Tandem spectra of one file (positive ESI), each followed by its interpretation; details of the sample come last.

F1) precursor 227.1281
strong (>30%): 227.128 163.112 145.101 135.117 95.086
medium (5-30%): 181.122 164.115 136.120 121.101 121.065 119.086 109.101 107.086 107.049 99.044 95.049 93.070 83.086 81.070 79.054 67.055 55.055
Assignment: The ion is C12H19O4+. (p = 1.00). Retention time: 157 s.
Fragment ions: 227.128 C12H19O4+ precursor; 181.122 C11H17O2+ loss of CH2O2; 163.112 C11H15O+ loss of CH2O2 + H2O; 145.101 C11H13+ loss of CH6O4; 135.117 C10H15+ loss of C2H4O4; 121.101 C9H13+; 121.065 C8H9O+; 119.086 C9H11+; 109.101 C8H13+; 107.086 C8H11+; 107.049 C7H7O+; 99.044 C5H7O2+; 95.086 C7H11+; 95.049 C6H7O+; 93.070 C7H9+; 83.086 C6H11+; 81.070 C6H9+; 79.054 C6H7+; 67.055 C5H7+; 55.055 C4H7+

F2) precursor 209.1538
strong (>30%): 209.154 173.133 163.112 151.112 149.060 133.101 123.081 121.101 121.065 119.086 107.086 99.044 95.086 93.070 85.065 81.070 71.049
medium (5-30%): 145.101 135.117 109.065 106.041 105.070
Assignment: C13H21O2+; most likely C13H20O2 as [M+H]+. No structure assigned. (p = 0.91). Retention time: 160 s.
Fragment ions: 209.154 C13H21O2+ precursor; 173.133 C13H17+ loss of 2 H2O; 163.112 C11H15O+ loss of C2H6O; 151.112 C10H15O+ loss of C3H6O; 145.101 C11H13+ loss of C2H8O2; 135.117 C10H15+ loss of C3H6O2; 133.101 C10H13+ loss of C3H8O2; 121.101 C9H13+ loss of C4H8O2; 121.065 C8H9O+ loss of C5H12O; 119.086 C9H11+ loss of C4H10O2; 109.065 C7H9O+; 107.086 C8H11+; 106.041 C7H6O+•; 105.070 C8H9+; 99.044 C5H7O2+; 95.086 C7H11+; 93.070 C7H9+; 85.065 C5H9O+; 81.070 C6H9+; 71.049 C4H7O+

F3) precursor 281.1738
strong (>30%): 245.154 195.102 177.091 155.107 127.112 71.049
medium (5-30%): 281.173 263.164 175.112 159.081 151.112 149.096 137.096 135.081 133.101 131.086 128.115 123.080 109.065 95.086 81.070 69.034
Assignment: The ion is C16H25O4+. (p = 0.99). Retention time: 163 s.
Fragment ions: 281.173 C16H25O4+ precursor; 263.164 C16H23O3+ loss of H2O; 245.154 C16H21O2+ loss of 2 H2O; 195.102 C11H15O3+ loss of C5H10O; 177.091 C11H13O2+; 175.112 C12H15O+; 155.107 C9H15O2+; 151.112 C10H15O+; 149.096 C10H13O+; 137.096 C9H13O+; 135.081 C9H11O+; 133.101 C10H13+; 131.086 C10H11+; 127.112 C8H15O+; 109.065 C7H9O+; 95.086 C7H11+; 81.070 C6H9+; 71.049 C4H7O+; 69.034 C4H5O+

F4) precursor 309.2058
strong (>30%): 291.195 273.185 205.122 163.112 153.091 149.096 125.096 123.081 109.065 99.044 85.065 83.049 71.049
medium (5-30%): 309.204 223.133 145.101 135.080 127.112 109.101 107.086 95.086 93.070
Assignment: The ion is C18H29O4+. (p = 0.99). Retention time: 168 s.
Fragment ions: 309.204 C18H29O4+ precursor; 291.195 C18H27O3+ loss of H2O; 273.185 C18H25O2+ loss of 2 H2O; 223.133 C13H19O3+ loss of C5H10O; 205.122 C13H17O2+; 163.112 C11H15O+; 153.091 C9H13O2+; 149.096 C10H13O+; 145.101 C11H13+; 135.080 C9H11O+; 127.112 C8H15O+; 125.096 C8H13O+; 109.101 C8H13+; 109.065 C7H9O+; 107.086 C8H11+; 99.044 C5H7O2+; 95.086 C7H11+; 93.070 C7H9+; 85.065 C5H9O+; 83.049 C5H7O+; 71.049 C4H7O+

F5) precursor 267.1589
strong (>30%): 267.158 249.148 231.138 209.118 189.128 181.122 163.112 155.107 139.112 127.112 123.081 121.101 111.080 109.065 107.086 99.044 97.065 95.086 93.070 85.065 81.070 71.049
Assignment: The ion is C15H23O4+. (p = 1.00). Retention time: 172 s.
Fragment ions: 267.158 C15H23O4+ precursor; 249.148 C15H21O3+ loss of H2O; 231.138 C15H19O2+ loss of 2 H2O; 209.118 C12H17O3+ loss of C3H6O; 189.128 C13H17O+ loss of C2H6O3; 181.122 C11H17O2+ loss of C4H6O2; 163.112 C11H15O+; 155.107 C9H15O2+; 139.112 C9H15O+; 127.112 C8H15O+; 121.101 C9H13+; 111.080 C7H11O+; 109.065 C7H9O+; 107.086 C8H11+; 99.044 C5H7O2+; 97.065 C6H9O+; 95.086 C7H11+; 93.070 C7H9+; 85.065 C5H9O+; 81.070 C6H9+; 71.049 C4H7O+

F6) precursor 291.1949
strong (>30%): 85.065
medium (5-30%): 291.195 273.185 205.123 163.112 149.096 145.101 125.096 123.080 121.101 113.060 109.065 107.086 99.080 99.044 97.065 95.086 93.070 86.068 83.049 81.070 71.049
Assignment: The ion is C18H27O3+. (p = 0.99). Retention time: 173 s.
Fragment ions: 291.195 C18H27O3+ precursor; 273.185 C18H25O2+ loss of H2O; 205.123 C13H17O2+ loss of C5H10O; 163.112 C11H15O+; 149.096 C10H13O+; 145.101 C11H13+; 125.096 C8H13O+; 121.101 C9H13+; 113.060 C6H9O2+; 109.065 C7H9O+; 107.086 C8H11+; 99.080 C6H11O+; 99.044 C5H7O2+; 97.065 C6H9O+; 95.086 C7H11+; 93.070 C7H9+; 85.065 C5H9O+; 83.049 C5H7O+; 81.070 C6H9+; 71.049 C4H7O+

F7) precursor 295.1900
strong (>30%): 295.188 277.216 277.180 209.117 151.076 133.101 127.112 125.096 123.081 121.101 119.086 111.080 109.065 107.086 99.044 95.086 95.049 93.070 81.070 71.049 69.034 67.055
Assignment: Unassigned. Retention time: 179 s.

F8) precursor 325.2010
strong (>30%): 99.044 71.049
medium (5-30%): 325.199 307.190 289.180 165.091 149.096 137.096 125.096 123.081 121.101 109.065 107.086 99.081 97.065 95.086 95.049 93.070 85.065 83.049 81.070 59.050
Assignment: The ion is C18H29O5+. (p = 1.00). Retention time: 179 s.
Fragment ions: 325.199 C18H29O5+ precursor; 307.190 C18H27O4+ loss of H2O; 289.180 C18H25O3+ loss of 2 H2O; 165.091 C10H13O2+; 149.096 C10H13O+; 137.096 C9H13O+; 125.096 C8H13O+; 121.101 C9H13+; 109.065 C7H9O+; 107.086 C8H11+; 99.081 C6H11O+; 99.044 C5H7O2+; 97.065 C6H9O+; 95.086 C7H11+; 95.049 C6H7O+; 93.070 C7H9+; 85.065 C5H9O+; 83.049 C5H7O+; 81.070 C6H9+; 71.049 C4H7O+; 59.050 C3H7O+

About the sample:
Species: Homo sapiens
Instrument: Q Exactive
Material: oral cavity swab
Method: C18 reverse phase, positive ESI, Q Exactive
Extract: ethanol-water (9:1)
Time: day 5
Tags: SEED, untargeted metabolomics, fecal
